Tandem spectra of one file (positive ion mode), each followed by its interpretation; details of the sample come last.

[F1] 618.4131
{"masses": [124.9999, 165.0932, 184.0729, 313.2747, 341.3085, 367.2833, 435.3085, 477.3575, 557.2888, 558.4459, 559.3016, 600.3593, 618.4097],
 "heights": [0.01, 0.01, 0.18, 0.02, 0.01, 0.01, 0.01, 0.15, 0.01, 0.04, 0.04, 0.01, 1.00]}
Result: Level 3: PC 24:2 | C32H60NO8P | [M+H]+. RT 131 s.
Peak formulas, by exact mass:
618.4097: C32H61NO8P+ precursor
477.3575: C29H49O5+
435.3085: C26H43O5+
367.2833: C22H39O4+
313.2747: C19H37O3+
184.0729: C5H15NO4P+

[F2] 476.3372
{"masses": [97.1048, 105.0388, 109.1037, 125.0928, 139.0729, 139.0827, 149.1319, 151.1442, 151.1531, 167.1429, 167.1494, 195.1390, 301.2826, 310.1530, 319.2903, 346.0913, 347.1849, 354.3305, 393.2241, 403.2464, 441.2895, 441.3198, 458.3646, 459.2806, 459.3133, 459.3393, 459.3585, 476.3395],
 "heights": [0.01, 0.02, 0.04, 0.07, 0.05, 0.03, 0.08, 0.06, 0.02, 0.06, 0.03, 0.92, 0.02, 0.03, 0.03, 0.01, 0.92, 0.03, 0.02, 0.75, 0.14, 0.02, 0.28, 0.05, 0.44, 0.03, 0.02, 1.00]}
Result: Ion formula C28H46NO5+; adduct and structure open. RT 143 s.
Peak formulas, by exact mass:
476.3395: C28H46NO5+ precursor
459.3133: C28H43O5+
403.2464: C24H35O5+
347.1849: C20H27O5+
195.1390: C12H19O2+
167.1429: C11H19O+
149.1319: C11H17+

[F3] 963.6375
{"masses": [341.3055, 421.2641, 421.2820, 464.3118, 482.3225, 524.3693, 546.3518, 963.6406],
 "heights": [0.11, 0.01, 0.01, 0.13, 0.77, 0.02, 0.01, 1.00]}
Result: Ion formula C46H97N2O14P2+; adduct and structure open. Class: Glycerophospholipids. RT 146 s.
Peak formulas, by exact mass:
963.6406: C46H97N2O14P2+ precursor
464.3118: C23H47NO6P+
341.3055: C21H41O3+

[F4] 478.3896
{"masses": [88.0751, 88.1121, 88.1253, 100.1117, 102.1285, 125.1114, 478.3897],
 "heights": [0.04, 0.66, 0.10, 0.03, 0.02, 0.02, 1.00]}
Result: Ion formula C29H52NO4+; adduct and structure open. RT 157 s.
Peak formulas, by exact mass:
478.3897: C29H52NO4+ precursor
100.1117: C6H14N+
88.1121: C5H14N+
88.0751: C4H10NO+

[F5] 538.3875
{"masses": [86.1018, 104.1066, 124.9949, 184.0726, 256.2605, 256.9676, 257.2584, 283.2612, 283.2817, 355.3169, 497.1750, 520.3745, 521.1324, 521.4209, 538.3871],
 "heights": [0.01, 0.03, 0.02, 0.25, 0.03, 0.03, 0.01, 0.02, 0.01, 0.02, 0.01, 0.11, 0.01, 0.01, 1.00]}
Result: lysophosphatidylcholine; LPC 19:0; C27H56NO7P; [M+H]+. The spectrum gives chain length, not branching or attachment site. RT 163 s.
Peak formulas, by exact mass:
538.3871: C27H57NO7P+ precursor
520.3745: C27H55NO6P+
184.0726: C5H15NO4P+
104.1066: C5H14NO+

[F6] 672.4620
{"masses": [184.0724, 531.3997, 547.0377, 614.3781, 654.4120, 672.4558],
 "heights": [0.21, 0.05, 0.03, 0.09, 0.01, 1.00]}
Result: phosphatidylcholine; PC 28:3; C36H66NO8P; [M+H]+. RT 170 s.
Peak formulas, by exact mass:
672.4558: C36H67NO8P+ precursor
184.0724: C5H15NO4P+

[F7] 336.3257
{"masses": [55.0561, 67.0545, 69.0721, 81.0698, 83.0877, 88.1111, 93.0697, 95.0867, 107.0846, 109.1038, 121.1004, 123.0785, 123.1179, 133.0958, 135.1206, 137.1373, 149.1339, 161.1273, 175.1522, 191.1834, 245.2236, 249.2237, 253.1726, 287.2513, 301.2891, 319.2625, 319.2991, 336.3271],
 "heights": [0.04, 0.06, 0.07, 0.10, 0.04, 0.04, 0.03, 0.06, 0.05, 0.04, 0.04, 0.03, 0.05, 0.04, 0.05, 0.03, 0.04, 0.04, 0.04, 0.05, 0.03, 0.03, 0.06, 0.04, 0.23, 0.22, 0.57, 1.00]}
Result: Ion formula C22H42NO+; adduct and structure open. RT 232 s.
Peak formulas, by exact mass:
336.3271: C22H42NO+ precursor
319.2991: C22H39O+
301.2891: C22H37+
121.1004: C9H13+
107.0846: C8H11+
93.0697: C7H9+
88.1111: C5H14N+
81.0698: C6H9+
67.0545: C5H7+

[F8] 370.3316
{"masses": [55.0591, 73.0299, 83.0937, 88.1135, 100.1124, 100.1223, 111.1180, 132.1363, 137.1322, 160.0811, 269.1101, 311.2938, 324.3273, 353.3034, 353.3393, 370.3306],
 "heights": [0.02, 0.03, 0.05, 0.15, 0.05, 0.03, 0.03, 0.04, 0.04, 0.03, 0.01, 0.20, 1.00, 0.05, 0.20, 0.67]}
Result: Likely formula C22H43NO3 ([M+H]+, ion C22H44NO3+). Class: Carboxylic acids and derivatives. RT 243 s.
Peak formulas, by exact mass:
370.3306: C22H44NO3+ precursor
353.3034: C22H41O3+
324.3273: C21H42NO+
311.2938: C20H39O2+
137.1322: C10H17+
100.1124: C6H14N+

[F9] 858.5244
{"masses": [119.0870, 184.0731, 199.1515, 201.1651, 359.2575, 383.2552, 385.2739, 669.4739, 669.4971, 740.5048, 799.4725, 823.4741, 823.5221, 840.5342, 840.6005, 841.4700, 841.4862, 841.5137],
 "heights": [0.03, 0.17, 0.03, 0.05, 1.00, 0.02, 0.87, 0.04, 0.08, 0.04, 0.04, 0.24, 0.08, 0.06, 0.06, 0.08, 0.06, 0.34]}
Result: Ion formula probably C48H77NO10P+. RT 245 s.
Peak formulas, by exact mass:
740.5048: C44H71NO6P+
359.2575: C23H35O3+
184.0731: C5H15NO4P+

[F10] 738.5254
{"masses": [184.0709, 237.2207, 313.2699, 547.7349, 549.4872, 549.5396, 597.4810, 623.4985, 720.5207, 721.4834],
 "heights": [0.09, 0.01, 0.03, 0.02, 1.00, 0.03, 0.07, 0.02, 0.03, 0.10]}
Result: [M+NH4]+ of PG 32:1, C38H73O10P (rule-based lipid annotation). RT 308 s.
Peak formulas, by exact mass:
549.4872: C35H65O4+

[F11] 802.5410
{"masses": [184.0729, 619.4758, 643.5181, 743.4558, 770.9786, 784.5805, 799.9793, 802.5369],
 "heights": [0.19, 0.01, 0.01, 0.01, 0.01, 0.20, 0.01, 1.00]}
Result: PC 38:8, C46H76NO8P, [M+H]+; phosphatidylcholine by its class-specific fragments. RT 308 s.
Peak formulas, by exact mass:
802.5369: C46H77NO8P+ precursor
184.0729: C5H15NO4P+

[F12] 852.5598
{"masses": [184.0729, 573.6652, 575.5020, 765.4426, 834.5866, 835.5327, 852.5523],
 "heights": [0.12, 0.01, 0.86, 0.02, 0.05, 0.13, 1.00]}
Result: [M+NH4]+ of PI 34:2, C43H79O13P (rule-based lipid annotation). RT 309 s.
Peak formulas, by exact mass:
852.5523: C43H83NO13P+ precursor
835.5327: C43H80O13P+
575.5020: C37H67O4+

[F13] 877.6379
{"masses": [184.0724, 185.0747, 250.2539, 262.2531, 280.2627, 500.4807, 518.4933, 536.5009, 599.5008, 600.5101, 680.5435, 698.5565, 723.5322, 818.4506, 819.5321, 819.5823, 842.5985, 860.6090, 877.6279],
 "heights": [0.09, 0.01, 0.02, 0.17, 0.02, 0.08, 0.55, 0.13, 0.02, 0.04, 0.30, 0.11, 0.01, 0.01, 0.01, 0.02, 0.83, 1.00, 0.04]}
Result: Likely formula C46H85NO13 ([M+NH4]+, ion C46H89N2O13+). RT 317 s.
Peak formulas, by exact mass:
877.6279: C46H89N2O13+ precursor
860.6090: C46H86NO13+
842.5985: C46H84NO12+
698.5565: C40H76NO8+
536.5009: C34H66NO3+
518.4933: C34H64NO2+
262.2531: C18H32N+

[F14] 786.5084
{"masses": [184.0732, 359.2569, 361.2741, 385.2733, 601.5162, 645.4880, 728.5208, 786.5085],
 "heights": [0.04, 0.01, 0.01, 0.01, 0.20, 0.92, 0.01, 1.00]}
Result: Level 3: PE 40:9 | C45H72NO8P | [M+H]+. RT 331 s.
Peak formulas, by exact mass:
786.5085: C45H73NO8P+ precursor
645.4880: C43H65O4+
601.5162: C39H69O4+

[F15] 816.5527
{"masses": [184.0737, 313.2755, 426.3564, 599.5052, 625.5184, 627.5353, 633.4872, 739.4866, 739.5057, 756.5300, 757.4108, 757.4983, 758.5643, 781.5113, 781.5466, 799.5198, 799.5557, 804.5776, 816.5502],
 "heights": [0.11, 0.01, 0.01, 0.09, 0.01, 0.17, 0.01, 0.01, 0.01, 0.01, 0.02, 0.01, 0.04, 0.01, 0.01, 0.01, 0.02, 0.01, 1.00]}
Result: The ion is best explained as C47H79NO8P+. RT 334 s.
Peak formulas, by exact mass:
816.5502: C47H79NO8P+ precursor
758.5643: C46H79O6P+•
627.5353: C41H71O4+
599.5052: C39H67O4+
426.3564: C25H48NO4+
313.2755: C19H37O3+
184.0737: C5H15NO4P+

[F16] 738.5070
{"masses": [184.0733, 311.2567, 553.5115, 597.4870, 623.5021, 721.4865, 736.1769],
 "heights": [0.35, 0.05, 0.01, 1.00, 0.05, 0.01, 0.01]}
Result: Ion formula C41H73NO8P+; adduct and structure open. Class: Glycerophospholipids. RT 338 s.
Peak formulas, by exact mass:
597.4870: C39H65O4+
311.2567: C19H35O3+
184.0733: C5H15NO4P+

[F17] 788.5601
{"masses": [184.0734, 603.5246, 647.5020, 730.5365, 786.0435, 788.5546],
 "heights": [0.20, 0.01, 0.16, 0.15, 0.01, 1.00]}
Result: ether phosphatidylcholine; PC O-38:8; C46H78NO7P; [M+H]+. RT 339 s.
Peak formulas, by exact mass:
788.5546: C46H79NO7P+ precursor
184.0734: C5H15NO4P+

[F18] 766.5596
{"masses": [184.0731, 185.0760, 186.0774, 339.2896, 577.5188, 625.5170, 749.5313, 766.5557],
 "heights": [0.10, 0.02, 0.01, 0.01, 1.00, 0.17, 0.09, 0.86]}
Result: Fragments are those of a phosphatidylglycerol (or its isomer BMP). Mass fits PG 34:1, C40H77O10P, as [M+NH4]+. RT 346 s.
Peak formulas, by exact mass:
766.5557: C40H81NO10P+ precursor
749.5313: C40H78O10P+
625.5170: C34H74O7P+
577.5188: C37H69O4+

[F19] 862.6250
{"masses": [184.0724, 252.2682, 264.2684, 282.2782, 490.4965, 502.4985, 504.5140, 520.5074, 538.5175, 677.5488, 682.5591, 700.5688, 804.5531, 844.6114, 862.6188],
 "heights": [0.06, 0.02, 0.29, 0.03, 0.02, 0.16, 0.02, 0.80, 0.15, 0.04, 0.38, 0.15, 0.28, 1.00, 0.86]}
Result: Formula C46H87NO13 ([M+H]+), rings plus double bonds: 4. No structure assigned. RT 347 s.
Peak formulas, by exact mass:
862.6188: C46H88NO13+ precursor
844.6114: C46H86NO12+
700.5688: C40H78NO8+
682.5591: C40H76NO7+
538.5175: C34H68NO3+
520.5074: C34H66NO2+
502.4985: C34H64NO+
264.2684: C18H34N+

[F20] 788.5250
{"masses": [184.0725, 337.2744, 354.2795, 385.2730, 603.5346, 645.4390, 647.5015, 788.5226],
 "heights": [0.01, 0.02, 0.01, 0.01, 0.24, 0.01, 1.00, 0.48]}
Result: Level 3: PE 40:8 | C45H74NO8P | [M+H]+. RT 352 s.
Peak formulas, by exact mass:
788.5226: C45H75NO8P+ precursor
603.5346: C39H71O4+

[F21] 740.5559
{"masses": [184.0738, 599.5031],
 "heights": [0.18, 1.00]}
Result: Ion formula C42H79NO7P+; adduct and structure open. RT 364 s.
Peak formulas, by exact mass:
599.5031: C39H67O4+
184.0738: C5H15NO4P+

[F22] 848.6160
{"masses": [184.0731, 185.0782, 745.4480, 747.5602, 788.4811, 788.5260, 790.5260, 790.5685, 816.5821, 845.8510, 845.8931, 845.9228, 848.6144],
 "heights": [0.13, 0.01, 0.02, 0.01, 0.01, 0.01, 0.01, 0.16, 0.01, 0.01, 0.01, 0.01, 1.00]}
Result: Precursor ion composition C49H87NO8P+; no structure assigned. RT 388 s.
Peak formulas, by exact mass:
848.6144: C49H87NO8P+ precursor
184.0731: C5H15NO4P+

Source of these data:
Run type: pooled QC
Data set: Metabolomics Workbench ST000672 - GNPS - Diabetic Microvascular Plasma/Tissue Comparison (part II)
